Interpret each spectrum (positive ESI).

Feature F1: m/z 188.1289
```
* mz = 83.0851 | i = 5 | id = C6H11+
* mz = 97.1010 | i = 4 | id = C7H13+ loss of C2H5NO3
* mz = 107.0835 | i = 6
* mz = 109.1014 | i = 6 | id = C8H13+ loss of CH5NO3
* mz = 125.0953 | i = 11 | id = C8H13O+ loss of CH5NO2
* mz = 142.1227 | i = 15 | id = C8H16NO+ loss of CH2O2
* mz = 152.1066 | i = 4 | id = C9H14NO+ loss of 2 H2O
* mz = 153.0917 | i = 9 | id = C9H13O2+ loss of H2O + NH3
* mz = 170.1183 | i = 100 | id = C9H16NO2+ loss of H2O
* mz = 171.1224 | i = 10
* mz = 188.1291 | i = 10 | id = C9H18NO3+ precursor
```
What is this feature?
Ion C9H18NO3+, likely [M+H]+ of C9H17NO3; structure open. Elutes at 110 s.
Chance of each structure for C9H17NO3 [M+H]+: 9-amino-9-oxononanoic acid, NC(=O)CCCCCCCC(=O)O, p=0.52; 8-amino-7-oxononanoic acid, CC(N)C(=O)CCCCCC(=O)O, p=0.07; 8-amino-2-methyl-8-oxooctanoic acid, CC(CCCCCC(N)=O)C(=O)O, p=0.05; other, p=0.36

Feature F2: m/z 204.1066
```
* mz = 81.0699 | i = 2 | id = C6H9+
* mz = 83.0863 | i = 1 | id = C6H11+
* mz = 86.9916 | i = 1
* mz = 100.1114 | i = 10 | id = C6H14N+
* mz = 105.0024 | i = 1
* mz = 115.0590 | i = 2
* mz = 158.1012 | i = 7
* mz = 159.1033 | i = 1
* mz = 187.0793 | i = 17 | id = C9H15O2S+ loss of NH3
* mz = 188.0810 | i = 2
* mz = 189.0773 | i = 1
* mz = 204.1067 | i = 100 | id = C9H18NO2S+ precursor
```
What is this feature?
Ion C9H18NO2S+, likely [M+H]+ of C9H17NO2S; structure open. Likely class: Carboxylic acids and derivatives. Elutes at 118 s.
Chance of each structure for C9H17NO2S [M+H]+: 2-pentyl-1,3-thiazolidine-4-carboxylic acid, CCCCCC1NC(C(=O)O)CS1, p=0.27; 2-pentan-2-yl-1,3-thiazolidine-4-carboxylic acid, CCCC(C)C1NC(C(=O)O)CS1, p=0.12; CC(C)CCC1NC(C(=O)O)CS1 (in silico), p=0.04; CCC(C)CC1NC(C(=O)O)CS1 (in silico), p=0.03; other, p=0.54

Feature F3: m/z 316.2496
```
* mz = 85.0286 | i = 17 | id = C4H5O2+
* mz = 85.0998 | i = 1
* mz = 95.0867 | i = 1 | id = C7H11+
* mz = 114.9299 | i = 2
* mz = 129.0751 | i = 2
* mz = 144.9886 | i = 1
* mz = 149.0591 | i = 3 | id = C9H9O2+
* mz = 151.0683 | i = 2
* mz = 156.1476 | i = 2
* mz = 192.9878 | i = 2
* mz = 216.7676 | i = 1
* mz = 240.2136 | i = 1
* mz = 257.1750 | i = 6 | id = C14H25O4+ loss of C3H9N
* mz = 258.1790 | i = 2
* mz = 297.1929 | i = 2
* mz = 298.1796 | i = 1
* mz = 314.2234 | i = 2
* mz = 316.2498 | i = 100 | id = C17H34NO4+ precursor
```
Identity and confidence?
Composition C17H34NO4+; not identified further. Elutes at 165 s.

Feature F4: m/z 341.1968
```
* mz = 83.0496 | i = 6 | id = C5H7O+
* mz = 85.0285 | i = 11 | id = C4H5O2+
* mz = 101.0562 | i = 6
* mz = 107.0497 | i = 27 | id = C7H7O+
* mz = 119.0700 | i = 12 | id = C5H11O3+
* mz = 121.0633 | i = 5
* mz = 147.0779 | i = 8
* mz = 149.0596 | i = 66 | id = C9H9O2+
* mz = 150.0631 | i = 10
* mz = 163.1125 | i = 100 | id = C11H15O+
* mz = 164.1129 | i = 6
* mz = 205.1237 | i = 14 | id = C13H17O2+
* mz = 267.1240 | i = 90 | id = C14H19O5+ loss of C4H10O
* mz = 268.1281 | i = 18
* mz = 285.1344 | i = 83 | id = C14H21O6+ loss of C4H8
* mz = 286.1351 | i = 17
* mz = 323.1921 | i = 27
* mz = 324.1991 | i = 5
```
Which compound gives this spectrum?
Ion C18H29O6+, likely [M+H]+ of C18H28O6; structure open. Elutes at 190 s.
Chance of each structure for C18H28O6 [M+H]+: CC(C)(C)c1cc(CCC(=O)OCC(CO)(CO)CO)ccc1O (in silico), p=0.21; other, p=0.79

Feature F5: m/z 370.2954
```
* mz = 83.0854 | i = 2 | id = C6H11+
* mz = 85.0282 | i = 21 | id = C4H5O2+
* mz = 95.0852 | i = 3 | id = C7H11+
* mz = 111.0950 | i = 3
* mz = 123.1120 | i = 4
* mz = 126.9712 | i = 2
* mz = 133.0612 | i = 3
* mz = 133.0885 | i = 2
* mz = 187.1171 | i = 2
* mz = 191.1904 | i = 2
* mz = 217.1551 | i = 2
* mz = 221.0988 | i = 2
* mz = 242.1794 | i = 4
* mz = 291.0705 | i = 2
* mz = 311.2239 | i = 8 | id = C18H31O4+ loss of C3H9N
* mz = 350.3928 | i = 3
* mz = 368.1486 | i = 3
* mz = 370.2961 | i = 100 | id = C21H40NO4+ precursor
```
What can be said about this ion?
Composition C21H40NO4+; not identified further. Elutes at 203 s.

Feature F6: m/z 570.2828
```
* mz = 79.0554 | i = 5 | id = C6H7+
* mz = 131.0858 | i = 4 | id = C10H11+
* mz = 385.2734 | i = 100
* mz = 386.2769 | i = 28
* mz = 570.2745 | i = 14
```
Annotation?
Composition C28H45NO9P+; not identified further. Likely class: Glycerophospholipids. Elutes at 222 s.

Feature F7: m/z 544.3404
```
* mz = 124.9999 | i = 8 | id = C2H6O4P+
* mz = 184.0739 | i = 100 | id = C5H15NO4P+
* mz = 185.0781 | i = 5
* mz = 544.3414 | i = 54 | id = C28H51NO7P+ precursor
```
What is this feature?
Ion C28H51NO7P+, likely [M+H]+ of C28H50NO7P; structure open. Elutes at 224 s.

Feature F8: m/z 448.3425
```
* mz = 81.0705 | i = 3 | id = C6H9+
* mz = 83.0787 | i = 1
* mz = 85.0283 | i = 16 | id = C4H5O2+
* mz = 95.0851 | i = 2 | id = C7H11+
* mz = 97.1024 | i = 2
* mz = 107.0850 | i = 1 | id = C8H11+
* mz = 119.0840 | i = 2
* mz = 121.1046 | i = 1
* mz = 131.0874 | i = 1
* mz = 144.0998 | i = 3
* mz = 147.1201 | i = 2
* mz = 157.0495 | i = 2 | id = C7H9O4+
* mz = 163.1479 | i = 1 | id = C12H19+
* mz = 165.1642 | i = 2 | id = C12H21+
* mz = 171.1158 | i = 2
* mz = 269.2236 | i = 2
* mz = 445.3147 | i = 1
* mz = 448.3420 | i = 100 | id = C27H46NO4+ precursor
```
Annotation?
Composition C27H46NO4+; not identified further. Elutes at 251 s.

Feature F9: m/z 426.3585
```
* mz = 85.0049 | i = 1
* mz = 85.0280 | i = 24 | id = C4H5O2+
* mz = 125.0016 | i = 1
* mz = 144.1061 | i = 2
* mz = 178.9734 | i = 1
* mz = 241.1434 | i = 1 | id = C13H21O4+
* mz = 298.2189 | i = 2
* mz = 354.8964 | i = 1
* mz = 367.2865 | i = 4 | id = C22H39O4+ loss of C3H9N
* mz = 368.2878 | i = 2
* mz = 382.3301 | i = 1 | id = C23H44NO3+ loss of C2H4O
* mz = 426.3596 | i = 100 | id = C25H48NO4+ precursor
```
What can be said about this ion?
Composition C25H48NO4+; not identified further. Likely class: Fatty Acyls. Elutes at 283 s.

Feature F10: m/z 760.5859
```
* mz = 184.0742 | i = 100 | id = C5H15NO4P+
* mz = 185.0778 | i = 5
* mz = 760.5850 | i = 39
```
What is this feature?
Ion C42H83NO8P+, likely [M+H]+ of C42H82NO8P; structure open. Likely class: Glycerophospholipids. Elutes at 353 s.

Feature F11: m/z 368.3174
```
* mz = 81.0693 | i = 15 | id = C6H9+
* mz = 85.9722 | i = 6
* mz = 86.0602 | i = 92 | id = C4H8NO+
* mz = 87.0449 | i = 6 | id = C4H7O2+
* mz = 104.0689 | i = 19
* mz = 117.0903 | i = 8 | id = C6H13O2+
* mz = 121.0998 | i = 9
* mz = 140.0643 | i = 7
* mz = 163.1541 | i = 8
* mz = 298.9577 | i = 7
* mz = 307.3125 | i = 7
* mz = 343.1890 | i = 7
* mz = 344.1625 | i = 7
* mz = 345.6721 | i = 7
* mz = 366.1400 | i = 8
* mz = 366.2663 | i = 9
* mz = 366.2957 | i = 11
* mz = 368.3177 | i = 100 | id = C22H42NO3+ precursor
```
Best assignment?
Ion C22H42NO3+, likely [M+H]+ of C22H41NO3; structure open. Elutes at 366 s.

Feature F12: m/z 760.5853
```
* mz = 184.0745 | i = 100 | id = C5H15NO4P+
* mz = 185.0770 | i = 6
* mz = 760.5853 | i = 55 | id = C42H83NO8P+ precursor
```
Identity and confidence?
Ion C42H83NO8P+, likely [M+H]+ of C42H82NO8P; structure open. Elutes at 387 s.

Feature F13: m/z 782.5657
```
* mz = 86.0920 | i = 4
* mz = 146.9826 | i = 12 | id = C2H5NaO4P+
* mz = 184.0753 | i = 100 | id = C12H10NO+
* mz = 185.0751 | i = 7
* mz = 392.2957 | i = 4 | id = C27H38NO+
* mz = 599.4970 | i = 12
* mz = 723.4976 | i = 10 | id = C39H73NaO8P+ loss of C3H9N
* mz = 780.5320 | i = 5
* mz = 782.5691 | i = 39 | id = C42H82NNaO8P+ precursor
```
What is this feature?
Composition C42H82NNaO8P+; not identified further. Elutes at 407 s.

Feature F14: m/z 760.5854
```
* mz = 184.0742 | i = 100 | id = C5H15NO4P+
* mz = 185.0770 | i = 5
* mz = 760.5866 | i = 50 | id = C42H83NO8P+ precursor
```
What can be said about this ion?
Ion C42H83NO8P+, likely [M+H]+ of C42H82NO8P; structure open. Likely class: Glycerophospholipids. Elutes at 423 s.

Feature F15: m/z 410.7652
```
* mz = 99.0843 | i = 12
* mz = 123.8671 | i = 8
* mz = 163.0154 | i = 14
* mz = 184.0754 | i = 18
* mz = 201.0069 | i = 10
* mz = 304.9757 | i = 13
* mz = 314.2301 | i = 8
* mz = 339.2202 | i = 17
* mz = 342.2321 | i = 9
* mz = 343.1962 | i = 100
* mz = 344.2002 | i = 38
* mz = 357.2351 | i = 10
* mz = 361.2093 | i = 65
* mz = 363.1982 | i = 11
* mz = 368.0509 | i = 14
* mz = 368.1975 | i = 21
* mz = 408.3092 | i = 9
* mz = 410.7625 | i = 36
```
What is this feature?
Not annotated. Elutes at 434 s.

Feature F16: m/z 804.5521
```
* mz = 86.0955 | i = 10
* mz = 146.9849 | i = 16 | id = C4H4O4P+
* mz = 184.0745 | i = 100
* mz = 204.0873 | i = 6 | id = C8H14NO5+
* mz = 275.0914 | i = 5 | id = C15H15O5+
* mz = 331.2164 | i = 4
* mz = 478.3416 | i = 6 | id = C26H50NNaO3P+
* mz = 621.4860 | i = 28
* mz = 622.4924 | i = 21 | id = C35H70NNaO4P+
* mz = 745.4791 | i = 33 | id = C41H71NaO8P+ loss of C3H9N
* mz = 746.4824 | i = 10
* mz = 802.5552 | i = 7
* mz = 804.5499 | i = 87 | id = C44H80NNaO8P+ precursor
```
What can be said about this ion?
Composition C44H80NNaO8P+; not identified further. Likely class: Glycerophospholipids. Elutes at 443 s.

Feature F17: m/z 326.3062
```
* mz = 83.0874 | i = 17
* mz = 95.0852 | i = 16 | id = C7H11+
* mz = 103.0756 | i = 14 | id = C5H11O2+
* mz = 111.0807 | i = 11 | id = C7H11O+
* mz = 113.1308 | i = 7
* mz = 187.1773 | i = 7
* mz = 228.8168 | i = 7
* mz = 233.8913 | i = 9
* mz = 243.8880 | i = 7
* mz = 251.8807 | i = 7
* mz = 263.8622 | i = 8
* mz = 267.2673 | i = 35 | id = C18H35O+ loss of C2H5NO
* mz = 268.2644 | i = 7 | id = C17H34NO+ loss of C3H6O
* mz = 285.2780 | i = 100 | id = C18H37O2+ loss of C2H3N
* mz = 286.2838 | i = 20
* mz = 303.2973 | i = 27
* mz = 324.1515 | i = 9
* mz = 326.3061 | i = 7 | id = C20H40NO2+ precursor
```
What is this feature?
Composition C20H40NO2+; not identified further. Elutes at 520 s.

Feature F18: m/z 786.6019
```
* mz = 184.0743 | i = 100 | id = C5H15NO4P+
* mz = 185.0774 | i = 7
* mz = 603.5337 | i = 6 | id = C39H71O4+
* mz = 782.5623 | i = 7
* mz = 783.5764 | i = 8
* mz = 784.5901 | i = 12
* mz = 786.5994 | i = 29 | id = C44H85NO8P+ precursor
```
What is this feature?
Composition C44H85NO8P+; not identified further. Likely class: Glycerophospholipids. Elutes at 553 s.

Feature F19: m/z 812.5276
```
* mz = 143.0847 | i = 5
* mz = 184.0744 | i = 100 | id = C5H15NO4P+
* mz = 185.0770 | i = 8
* mz = 204.0862 | i = 4 | id = C8H14NO5+
* mz = 385.2780 | i = 6
* mz = 625.5237 | i = 4
* mz = 627.5279 | i = 8
* mz = 628.5458 | i = 7 | id = C44H70NO+
* mz = 671.5022 | i = 36
* mz = 672.5092 | i = 13
* mz = 808.5947 | i = 6
* mz = 809.5908 | i = 12
* mz = 810.6008 | i = 12
* mz = 812.5259 | i = 21 | id = C47H75NO8P+ precursor
```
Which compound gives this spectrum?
Composition C47H75NO8P+; not identified further. Elutes at 593 s.

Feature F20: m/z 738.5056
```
* mz = 124.9993 | i = 8 | id = C2H6O4P+
* mz = 184.0752 | i = 100 | id = C12H10NO+
* mz = 185.0786 | i = 10
* mz = 311.2593 | i = 8 | id = C19H35O3+
* mz = 597.4846 | i = 15
* mz = 598.4952 | i = 5 | id = C35H69NO4P+
* mz = 734.5700 | i = 15
* mz = 735.4859 | i = 4
* mz = 735.5710 | i = 27
* mz = 736.5784 | i = 8
* mz = 738.5095 | i = 14 | id = C41H73NO8P+ precursor
```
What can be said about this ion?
Composition C41H73NO8P+; not identified further. Likely class: Glycerophospholipids. Elutes at 607 s.

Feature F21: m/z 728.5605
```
* mz = 125.0006 | i = 5 | id = C2H6O4P+
* mz = 184.0746 | i = 100 | id = C5H15NO4P+
* mz = 185.0773 | i = 4
* mz = 308.2948 | i = 5 | id = C20H38NO+
* mz = 339.2910 | i = 62 | id = C21H39O3+
* mz = 340.2949 | i = 13
* mz = 390.2781 | i = 12
* mz = 587.5421 | i = 8 | id = C39H71O3+
* mz = 589.5564 | i = 5 | id = C39H73O3+
* mz = 728.5602 | i = 29 | id = C41H79NO7P+ precursor
```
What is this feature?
Composition C41H79NO7P+; not identified further. Likely class: Glycerophospholipids. Elutes at 611 s.

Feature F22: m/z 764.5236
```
* mz = 184.0741 | i = 55 | id = C5H15NO4P+
* mz = 185.0776 | i = 5
* mz = 577.5216 | i = 6 | id = C37H69O4+
* mz = 623.5039 | i = 100 | id = C41H67O4+
* mz = 624.5102 | i = 40
* mz = 625.5079 | i = 9
* mz = 760.5838 | i = 11
* mz = 761.5906 | i = 20
* mz = 762.5879 | i = 6
* mz = 764.5229 | i = 70 | id = C43H75NO8P+ precursor
```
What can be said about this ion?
Composition C43H75NO8P+; not identified further. Likely class: Glycerophospholipids. Elutes at 644 s.

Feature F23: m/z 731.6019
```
* mz = 184.0741 | i = 100 | id = C5H15NO4P+
* mz = 185.0767 | i = 5
* mz = 339.2911 | i = 30
* mz = 340.2953 | i = 6
* mz = 365.3047 | i = 4 | id = C23H41O3+
* mz = 392.2925 | i = 5 | id = C20H43NO4P+
* mz = 587.5373 | i = 6
* mz = 728.5591 | i = 12
* mz = 729.5615 | i = 7
* mz = 731.6046 | i = 21 | id = C41H84N2O6P+ precursor
```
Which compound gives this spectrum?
Composition C41H84N2O6P+; not identified further. Elutes at 645 s.

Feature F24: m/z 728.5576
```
* mz = 184.0742 | i = 100 | id = C5H15NO4P+
* mz = 185.0769 | i = 5
* mz = 339.2895 | i = 17 | id = C21H39O3+
* mz = 340.2968 | i = 4
* mz = 589.5494 | i = 4
* mz = 728.5614 | i = 6 | id = C41H79NO7P+ precursor
```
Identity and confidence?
Composition C41H79NO7P+; not identified further. Likely class: Glycerophospholipids. Elutes at 662 s.

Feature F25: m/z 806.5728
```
* mz = 184.0744 | i = 100 | id = C5H15NO4P+
* mz = 185.0768 | i = 9
* mz = 264.2696 | i = 6 | id = C18H34N+
* mz = 806.5676 | i = 14 | id = C46H81NO8P+ precursor
```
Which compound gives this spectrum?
Lipid PC 38:6 (C46H80NO8P, [M+H]+); chains and positions are not fixed. Elutes at 665 s.

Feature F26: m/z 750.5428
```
* mz = 131.0866 | i = 5 | id = C10H11+
* mz = 146.9814 | i = 6
* mz = 184.0743 | i = 17 | id = C5H15NO4P+
* mz = 292.3020 | i = 7 | id = C20H38N+
* mz = 361.2769 | i = 63
* mz = 362.2755 | i = 17
* mz = 390.2785 | i = 25
* mz = 391.2860 | i = 7 | id = C24H39O4+
* mz = 484.2820 | i = 13 | id = C25H43NO6P+
* mz = 551.4983 | i = 5
* mz = 609.5235 | i = 32
* mz = 610.5313 | i = 11 | id = C37H73NO3P+
* mz = 692.4969 | i = 6
* mz = 704.4695 | i = 5
* mz = 747.4993 | i = 17
* mz = 747.6111 | i = 5
* mz = 748.5298 | i = 7
* mz = 750.5438 | i = 100 | id = C43H77NO7P+ precursor
```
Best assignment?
Composition C43H77NO7P+; not identified further. Likely class: Glycerophospholipids. Elutes at 712 s.

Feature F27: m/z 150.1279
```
* mz = 81.9058 | i = 4
* mz = 82.9435 | i = 3
* mz = 110.0667 | i = 5
* mz = 122.0895 | i = 2
* mz = 135.1048 | i = 25 | id = C9H13N+•
* mz = 150.1282 | i = 100 | id = C10H16N+ precursor
```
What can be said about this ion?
Composition C10H16N+; not identified further. Elutes at 721 s.

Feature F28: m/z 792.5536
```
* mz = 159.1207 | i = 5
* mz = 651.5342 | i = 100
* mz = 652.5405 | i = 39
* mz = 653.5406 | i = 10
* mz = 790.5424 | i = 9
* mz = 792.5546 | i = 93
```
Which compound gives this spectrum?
PE 40:6, C45H78NO8P, [M+H]+; phosphatidylethanolamine by its class-specific fragments. Elutes at 807 s.

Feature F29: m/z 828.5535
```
* mz = 86.0962 | i = 10 | id = C5H12N+
* mz = 146.9819 | i = 30 | id = C2H5NaO4P+
* mz = 184.0744 | i = 56
* mz = 264.2693 | i = 31 | id = C18H34N+
* mz = 265.2712 | i = 8
* mz = 623.5114 | i = 5
* mz = 630.6189 | i = 5
* mz = 645.4882 | i = 46
* mz = 646.4893 | i = 20
* mz = 648.6348 | i = 11
* mz = 750.5862 | i = 6
* mz = 756.5638 | i = 6 | id = C44H80NNaO5P+ loss of C2O3
* mz = 769.4766 | i = 40 | id = C43H71NaO8P+ loss of C3H9N
* mz = 770.4815 | i = 13
* mz = 810.6779 | i = 13
* mz = 811.6915 | i = 5
* mz = 824.5474 | i = 7
* mz = 828.5547 | i = 100
```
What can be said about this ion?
Composition C46H80NNaO8P+; not identified further. Likely class: Glycerophospholipids. Elutes at 876 s.

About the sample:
Organism: Mus musculus
Instrument: maXis
Treatment: saline, no Streptococcus
Material: brain
Title: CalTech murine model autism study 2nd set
